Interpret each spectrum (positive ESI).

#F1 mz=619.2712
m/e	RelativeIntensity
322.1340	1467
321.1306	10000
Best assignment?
The ion is C30H44NaO12+. It comes off at 281 s.
Annotated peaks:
- 321.1306 C15H22NaO6+

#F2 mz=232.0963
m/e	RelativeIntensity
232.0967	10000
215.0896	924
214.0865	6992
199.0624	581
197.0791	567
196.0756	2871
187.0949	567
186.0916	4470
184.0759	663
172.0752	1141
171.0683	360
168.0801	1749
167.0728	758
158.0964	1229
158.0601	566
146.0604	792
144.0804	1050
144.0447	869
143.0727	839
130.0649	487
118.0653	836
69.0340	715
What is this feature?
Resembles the [M+H]+ spectrum of 2-hydroxy-1-phenyl-5,6,7,8-tetrahydropyrrolizin-3-one (O=C1C(=O)N2CCCC2C1c1ccccc1, m/z 216.1019); the precursor differs by +O. Likely C13H13NO3, observed as [M+H]+. The formula is firmer than the structure. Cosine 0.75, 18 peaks. It comes off at 295 s.
Annotated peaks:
- 130.0649 C9H8N+ loss of C4H6O3
- 143.0727 C10H9N+•
- 146.0604 C9H8NO+ loss of C4H6O2
- 158.0601 C10H8NO+ loss of C3H6O2
- 167.0728 C12H9N+•
- 172.0752 C11H10NO+ loss of C2H4O2
- 184.0759 C12H10NO+ loss of CH4O2
- 186.0916 C12H12NO+ loss of CH2O2
- 196.0756 C13H10NO+ loss of 2 H2O
- 214.0865 C13H12NO2+ loss of H2O
- 232.0967 C13H14NO3+ (precursor)

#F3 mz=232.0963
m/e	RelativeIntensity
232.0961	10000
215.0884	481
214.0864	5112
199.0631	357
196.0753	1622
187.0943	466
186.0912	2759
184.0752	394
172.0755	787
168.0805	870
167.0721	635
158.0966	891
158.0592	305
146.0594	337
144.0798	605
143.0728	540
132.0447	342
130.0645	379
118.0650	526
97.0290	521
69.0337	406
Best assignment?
Ion C13H14NO3+, likely [M+H]+ of C13H13NO3; structure open. It comes off at 265 s.
Annotated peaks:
- 69.0337 C4H5O+ loss of C9H9NO2
- 97.0290 C5H5O2+ loss of C8H9NO
- 118.0650 C8H8N+ loss of C5H6O3
- 130.0645 C9H8N+ loss of C4H6O3
- 132.0447 C8H6NO+ loss of C5H8O2
- 143.0728 C10H9N+•
- 158.0966 C11H12N+ loss of C2H2O3
- 168.0805 C12H10N+ loss of CH2O2 + H2O
- 172.0755 C11H10NO+ loss of C2H4O2
- 184.0752 C12H10NO+ loss of CH4O2
- 186.0912 C12H12NO+ loss of CH2O2
- 196.0753 C13H10NO+ loss of 2 H2O
- 214.0864 C13H12NO2+ loss of H2O
- 232.0961 C13H14NO3+ (precursor)

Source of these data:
Species: Burkholderia cenocepacia
Instrument: impact II
Run details: extract: ethyl acetate; method: positive mode, impact II; strain: J2315; medium: M9 minimal medium
Title: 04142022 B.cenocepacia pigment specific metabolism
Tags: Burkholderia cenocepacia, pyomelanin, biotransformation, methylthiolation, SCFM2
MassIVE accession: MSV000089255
